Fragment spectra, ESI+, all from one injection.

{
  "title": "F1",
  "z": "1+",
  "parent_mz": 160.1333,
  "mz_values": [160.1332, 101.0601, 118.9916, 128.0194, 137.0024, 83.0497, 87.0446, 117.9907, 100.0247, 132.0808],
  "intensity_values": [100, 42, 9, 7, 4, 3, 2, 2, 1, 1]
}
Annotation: Ion formula C8H18NO2+; adduct and structure open. Elutes at 0.8 min.
Annotated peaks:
  m/z 160.1332 C8H18NO2+ precursor
  m/z 101.0601 C5H9O2+ (loss of C3H9N)
  m/z 87.0446 C4H7O2+ (loss of C4H11N)
  m/z 83.0497 C5H7O+ (loss of C3H11NO)

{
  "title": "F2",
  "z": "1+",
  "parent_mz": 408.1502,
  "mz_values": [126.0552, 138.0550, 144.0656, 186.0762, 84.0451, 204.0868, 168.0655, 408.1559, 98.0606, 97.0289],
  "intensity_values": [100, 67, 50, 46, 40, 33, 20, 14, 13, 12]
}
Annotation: Ion formula C16H26NO11+; adduct and structure open. Likely class: Organooxygen compounds. Elutes at 1.0 min.
Structure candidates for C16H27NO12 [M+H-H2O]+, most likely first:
  COC1OC(CO)C(O)C(OC2OC(C(=O)O)C(OC)C(O)C2O)C1NC(C)=O: 0.10
  something else: 0.90
Annotated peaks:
  m/z 408.1559 C16H26NO11+ precursor
  m/z 204.0868 C8H14NO5+
  m/z 186.0762 C8H12NO4+
  m/z 168.0655 C8H10NO3+
  m/z 144.0656 C6H10NO3+
  m/z 138.0550 C7H8NO2+
  m/z 126.0552 C6H8NO2+
  m/z 98.0606 C5H8NO+
  m/z 97.0289 C5H5O2+
  m/z 84.0451 C4H6NO+

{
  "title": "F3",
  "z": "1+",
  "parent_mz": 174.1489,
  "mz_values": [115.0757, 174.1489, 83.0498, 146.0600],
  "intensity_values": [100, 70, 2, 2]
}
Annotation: Ion formula C9H20NO2+; adduct and structure open. Elutes at 1.0 min.
Structure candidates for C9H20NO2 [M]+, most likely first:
  [(2R)-2-hydroxy-4-oxohexyl]-trimethylazanium, CCC(=O)CC(O)C[N+](C)(C)C: 0.17
  Butyrylcholine, CCCC(=O)OCC[N+](C)(C)C: 0.05
  something else: 0.78
Annotated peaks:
  m/z 174.1489 C9H20NO2+ precursor
  m/z 115.0757 C6H11O2+ (loss of C3H9N)

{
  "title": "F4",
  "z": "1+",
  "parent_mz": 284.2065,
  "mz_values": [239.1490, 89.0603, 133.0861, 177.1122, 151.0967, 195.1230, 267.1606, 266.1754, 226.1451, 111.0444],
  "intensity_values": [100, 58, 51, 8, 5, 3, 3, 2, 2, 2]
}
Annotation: Likely formula C12H26O6 ([M+NH4]+, ion C12H30NO6+). Likely class: Organooxygen compounds. Elutes at 1.5 min.
Structure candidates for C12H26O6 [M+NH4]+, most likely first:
  3,6,9,12,15-Pentaoxaheptadecan-1-ol, CCOCCOCCOCCOCCOCCO: 0.41
  something else: 0.59
Annotated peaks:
  m/z 239.1490 C10H23O6+ (loss of C2H7N)
  m/z 151.0967 C6H15O4+
  m/z 89.0603 C4H9O2+

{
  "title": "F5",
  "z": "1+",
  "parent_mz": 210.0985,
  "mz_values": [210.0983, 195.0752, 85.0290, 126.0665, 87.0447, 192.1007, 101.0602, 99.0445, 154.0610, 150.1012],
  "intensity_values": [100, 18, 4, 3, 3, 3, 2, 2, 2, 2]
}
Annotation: Likely formula C8H11N5O2 ([M+H]+, ion C8H12N5O2+). Elutes at 1.7 min.
Annotated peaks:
  m/z 210.0983 C8H12N5O2+ precursor
  m/z 195.0752 C7H9N5O2+•
  m/z 154.0610 C6H8N3O2+ (loss of C2H4N2)
  m/z 126.0665 C5H8N3O+ (loss of C3H4N2O)
  m/z 101.0602 C5H9O2+
  m/z 99.0445 C5H7O2+
  m/z 87.0447 C4H7O2+
  m/z 85.0290 C4H5O2+

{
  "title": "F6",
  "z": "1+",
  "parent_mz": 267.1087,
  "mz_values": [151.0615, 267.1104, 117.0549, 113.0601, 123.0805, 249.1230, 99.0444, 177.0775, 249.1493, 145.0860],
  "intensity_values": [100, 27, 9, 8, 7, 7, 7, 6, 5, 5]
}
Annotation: Likely formula C11H14N4O4 ([M+H]+, ion C11H15N4O4+). Elutes at 1.9 min.
Structure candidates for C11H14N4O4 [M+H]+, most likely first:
  Nc1nc2c(ccn2C2CC(O)C(CO)O2)c(=O)[nH]1: 0.10
  something else: 0.90
Annotated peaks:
  m/z 267.1104 C11H15N4O4+ precursor
  m/z 177.0775 C8H9N4O+ (loss of C3H6O3)
  m/z 151.0615 C6H7N4O+
  m/z 117.0549 C5H9O3+
  m/z 113.0601 C6H9O2+
  m/z 99.0444 C5H7O2+

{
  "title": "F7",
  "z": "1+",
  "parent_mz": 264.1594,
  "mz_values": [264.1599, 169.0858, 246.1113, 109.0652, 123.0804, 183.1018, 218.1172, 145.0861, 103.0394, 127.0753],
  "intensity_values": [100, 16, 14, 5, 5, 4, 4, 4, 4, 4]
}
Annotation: Ion formula C15H22NO3+; adduct and structure open. Elutes at 2.1 min.
Annotated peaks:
  m/z 264.1599 C15H22NO3+ precursor
  m/z 218.1172 C13H16NO2+ (loss of C2H6O)
  m/z 183.1018 C10H15O3+ (loss of C5H7N)
  m/z 169.0858 C9H13O3+ (loss of C6H9N)
  m/z 127.0753 C7H11O2+
  m/z 109.0652 C7H9O+
  m/z 103.0394 C4H7O3+

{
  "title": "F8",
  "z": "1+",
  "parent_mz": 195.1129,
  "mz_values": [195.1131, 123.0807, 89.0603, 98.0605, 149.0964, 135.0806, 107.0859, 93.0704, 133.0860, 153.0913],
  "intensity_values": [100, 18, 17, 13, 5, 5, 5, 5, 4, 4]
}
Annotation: Ion formula C10H15N2O2+; adduct and structure open. Elutes at 2.3 min.
Annotated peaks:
  m/z 195.1131 C10H15N2O2+ precursor
  m/z 153.0913 C9H13O2+ (loss of CH2N2)
  m/z 107.0859 C8H11+ (loss of C2H4N2O2)
  m/z 98.0605 C5H8NO+ (loss of C5H7NO)
  m/z 93.0704 C7H9+

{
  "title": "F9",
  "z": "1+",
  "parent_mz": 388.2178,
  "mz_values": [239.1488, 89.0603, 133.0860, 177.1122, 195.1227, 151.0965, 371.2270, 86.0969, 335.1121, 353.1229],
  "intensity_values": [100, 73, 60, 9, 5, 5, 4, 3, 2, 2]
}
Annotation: Likely formula C15H30O10 ([M+NH4]+, ion C15H34NO10+). Elutes at 2.5 min.
Annotated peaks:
  m/z 239.1488 C10H23O6+
  m/z 195.1227 C8H19O5+
  m/z 177.1122 C8H17O4+
  m/z 151.0965 C6H15O4+
  m/z 89.0603 C4H9O2+

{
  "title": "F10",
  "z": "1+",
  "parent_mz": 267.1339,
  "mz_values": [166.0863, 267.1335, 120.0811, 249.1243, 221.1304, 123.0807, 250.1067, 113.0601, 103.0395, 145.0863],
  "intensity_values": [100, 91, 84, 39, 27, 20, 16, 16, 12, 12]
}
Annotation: Likely formula C13H18N2O4 ([M+H]+, ion C13H19N2O4+). Likely class: Carboxylic acids and derivatives. Elutes at 2.5 min.
Annotated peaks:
  m/z 267.1335 C13H19N2O4+ precursor
  m/z 249.1243 C13H17N2O3+ (loss of H2O)
  m/z 166.0863 C9H12NO2+
  m/z 120.0811 C8H10N+
  m/z 113.0601 C6H9O2+
  m/z 103.0395 C4H7O3+

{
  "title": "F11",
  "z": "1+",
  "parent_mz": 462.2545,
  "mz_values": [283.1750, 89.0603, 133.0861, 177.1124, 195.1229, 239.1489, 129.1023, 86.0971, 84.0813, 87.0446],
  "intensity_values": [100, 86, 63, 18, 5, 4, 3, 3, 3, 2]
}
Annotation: Likely formula C18H36O12 ([M+NH4]+, ion C18H40NO12+). Elutes at 2.6 min.
Structure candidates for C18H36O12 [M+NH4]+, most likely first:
  OCCOCCOCCOCCOCCOCCOC1OC(CO)C(O)C(O)C1O (in silico): 0.20
  something else: 0.80
Annotated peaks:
  m/z 283.1750 C12H27O7+
  m/z 239.1489 C10H23O6+
  m/z 195.1229 C8H19O5+
  m/z 177.1124 C8H17O4+
  m/z 89.0603 C4H9O2+

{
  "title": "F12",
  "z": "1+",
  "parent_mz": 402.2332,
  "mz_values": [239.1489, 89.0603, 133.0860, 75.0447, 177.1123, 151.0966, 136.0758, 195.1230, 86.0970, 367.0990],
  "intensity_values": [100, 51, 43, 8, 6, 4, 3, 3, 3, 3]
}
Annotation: Likely formula C16H32O10 ([M+NH4]+, ion C16H36NO10+). Elutes at 3.0 min.
Annotated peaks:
  m/z 239.1489 C10H23O6+
  m/z 177.1123 C8H17O4+
  m/z 89.0603 C4H9O2+
  m/z 75.0447 C3H7O2+

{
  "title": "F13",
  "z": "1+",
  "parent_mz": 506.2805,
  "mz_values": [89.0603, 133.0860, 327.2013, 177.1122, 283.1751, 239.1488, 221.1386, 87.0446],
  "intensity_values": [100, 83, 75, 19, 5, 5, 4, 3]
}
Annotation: Likely formula C20H40O13 ([M+NH4]+, ion C20H44NO13+). Likely class: Organooxygen compounds. Elutes at 3.0 min.
Structure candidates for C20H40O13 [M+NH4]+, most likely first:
  OCCOCCOCCOCCOCCOCCOCCOC1OC(CO)C(O)C(O)C1O (in silico): 0.20
  something else: 0.80
Annotated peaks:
  m/z 327.2013 C14H31O8+
  m/z 283.1751 C12H27O7+
  m/z 239.1488 C10H23O6+
  m/z 177.1122 C8H17O4+
  m/z 89.0603 C4H9O2+

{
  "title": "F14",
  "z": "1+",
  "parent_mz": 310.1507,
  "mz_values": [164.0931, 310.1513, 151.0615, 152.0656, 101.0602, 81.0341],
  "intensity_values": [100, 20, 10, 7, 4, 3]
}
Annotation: Ion formula C13H20N5O4+; adduct and structure open. Elutes at 3.1 min.
Annotated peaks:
  m/z 310.1513 C13H20N5O4+ precursor
  m/z 164.0931 C7H10N5+
  m/z 151.0615 C6H7N4O+

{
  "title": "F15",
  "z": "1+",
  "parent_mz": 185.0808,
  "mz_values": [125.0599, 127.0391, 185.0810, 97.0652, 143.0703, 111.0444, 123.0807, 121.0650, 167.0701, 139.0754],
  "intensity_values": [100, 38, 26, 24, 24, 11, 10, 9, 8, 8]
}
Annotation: Likely formula C9H12O4 ([M+H]+, ion C9H13O4+). Elutes at 3.1 min.
Annotated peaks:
  m/z 185.0810 C9H13O4+ precursor
  m/z 167.0701 C9H11O3+ (loss of H2O)
  m/z 143.0703 C7H11O3+ (loss of C2H2O)
  m/z 139.0754 C8H11O2+ (loss of CH2O2)
  m/z 127.0391 C6H7O3+ (loss of C3H6O)
  m/z 125.0599 C7H9O2+ (loss of C2H4O2)
  m/z 121.0650 C8H9O+ (loss of CH2O2 + H2O)
  m/z 111.0444 C6H7O2+ (loss of C3H6O2)
  m/z 97.0652 C6H9O+ (loss of C3H4O3)

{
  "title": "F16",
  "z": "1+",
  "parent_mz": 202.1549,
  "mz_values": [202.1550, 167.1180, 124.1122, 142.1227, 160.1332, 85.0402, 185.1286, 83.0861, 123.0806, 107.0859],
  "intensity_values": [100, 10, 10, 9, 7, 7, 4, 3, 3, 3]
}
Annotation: Likely formula C9H19N3O2 ([M+H]+, ion C9H20N3O2+). Elutes at 3.2 min.
Structure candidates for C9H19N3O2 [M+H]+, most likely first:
  8-(diaminomethylideneamino)octanoic acid, NC(N)=NCCCCCCCC(=O)O: 0.29
  something else: 0.71
Annotated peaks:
  m/z 202.1550 C9H20N3O2+ precursor
  m/z 185.1286 C9H17N2O2+ (loss of NH3)
  m/z 167.1180 C9H15N2O+ (loss of H2O + NH3)
  m/z 160.1332 C8H18NO2+ (loss of CH2N2)
  m/z 142.1227 C8H16NO+ (loss of CH4N2O)
  m/z 124.1122 C8H14N+ (loss of CH6N2O2)
  m/z 107.0859 C8H11+ (loss of CH9N3O2)
  m/z 85.0402 C3H5N2O+
  m/z 83.0861 C6H11+

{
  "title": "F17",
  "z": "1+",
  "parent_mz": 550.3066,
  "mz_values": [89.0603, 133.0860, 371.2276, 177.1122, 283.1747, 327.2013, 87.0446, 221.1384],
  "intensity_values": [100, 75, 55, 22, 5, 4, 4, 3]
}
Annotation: Likely formula C22H44O14 ([M+NH4]+, ion C22H48NO14+). Elutes at 3.2 min.
Structure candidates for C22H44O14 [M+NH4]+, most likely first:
  OCCOCCOCCOCCOCCOCCOCCOCCOC1OC(CO)C(O)C(O)C1O (in silico): 0.20
  something else: 0.80
Annotated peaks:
  m/z 371.2276 C16H35O9+
  m/z 177.1122 C8H17O4+
  m/z 89.0603 C4H9O2+

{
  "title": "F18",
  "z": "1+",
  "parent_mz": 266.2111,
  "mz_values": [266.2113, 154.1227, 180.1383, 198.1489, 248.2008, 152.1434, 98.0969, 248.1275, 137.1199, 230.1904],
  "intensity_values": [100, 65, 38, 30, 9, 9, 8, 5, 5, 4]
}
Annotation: Ion formula C16H28NO2+; adduct and structure open. Elutes at 3.5 min.
Annotated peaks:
  m/z 266.2113 C16H28NO2+ precursor
  m/z 248.2008 C16H26NO+ (loss of H2O)
  m/z 230.1904 C16H24N+ (loss of 2 H2O)
  m/z 198.1489 C11H20NO2+ (loss of C5H8)
  m/z 180.1383 C11H18NO+ (loss of C5H10O)
  m/z 154.1227 C9H16NO+
  m/z 152.1434 C10H18N+
  m/z 98.0969 C6H12N+

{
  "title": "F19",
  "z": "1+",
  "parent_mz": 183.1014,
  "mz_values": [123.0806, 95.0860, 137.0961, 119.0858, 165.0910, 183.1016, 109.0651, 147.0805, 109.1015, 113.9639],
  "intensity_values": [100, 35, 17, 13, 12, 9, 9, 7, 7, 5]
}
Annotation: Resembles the [M+H]+ spectrum of Cantharidin (CC12C(=O)OC(=O)C1(C)C1CCC2O1, m/z 197.0808); the precursor differs by +H2 -O. (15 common, 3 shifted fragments) Ion C10H15O3+, neutral C10H14O3. The scaffold is a hypothesis. Elutes at 3.5 min.
Annotated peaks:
  m/z 183.1016 C10H15O3+ precursor
  m/z 165.0910 C10H13O2+ (loss of H2O)
  m/z 119.0858 C9H11+ (loss of CH2O2 + H2O)
  m/z 109.1015 C8H13+ (loss of C2H2O3)
  m/z 109.0651 C7H9O+ (loss of C3H6O2)
  m/z 95.0860 C7H11+ (loss of C3H4O3)

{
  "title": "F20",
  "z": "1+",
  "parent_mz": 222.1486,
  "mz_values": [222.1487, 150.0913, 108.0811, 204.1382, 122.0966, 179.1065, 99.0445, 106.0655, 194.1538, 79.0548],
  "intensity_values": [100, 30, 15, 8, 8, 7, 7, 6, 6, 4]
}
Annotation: Ion formula C13H20NO2+; adduct and structure open. Elutes at 3.6 min.
Annotated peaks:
  m/z 222.1487 C13H20NO2+ precursor
  m/z 204.1382 C13H18NO+ (loss of H2O)
  m/z 194.1538 C12H20NO+ (loss of CO)
  m/z 179.1065 C11H15O2+ (loss of C2H5N)
  m/z 150.0913 C9H12NO+ (loss of C4H8O)
  m/z 122.0966 C8H12N+
  m/z 108.0811 C7H10N+
  m/z 106.0655 C7H8N+
  m/z 99.0445 C5H7O2+
  m/z 79.0548 C6H7+

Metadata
Source given for the study: environmental samples
Instrument: Q Exactive
Extract: PPL solid-phase extraction
Method: positive mode
Material: seawater dissolved organic matter
Title: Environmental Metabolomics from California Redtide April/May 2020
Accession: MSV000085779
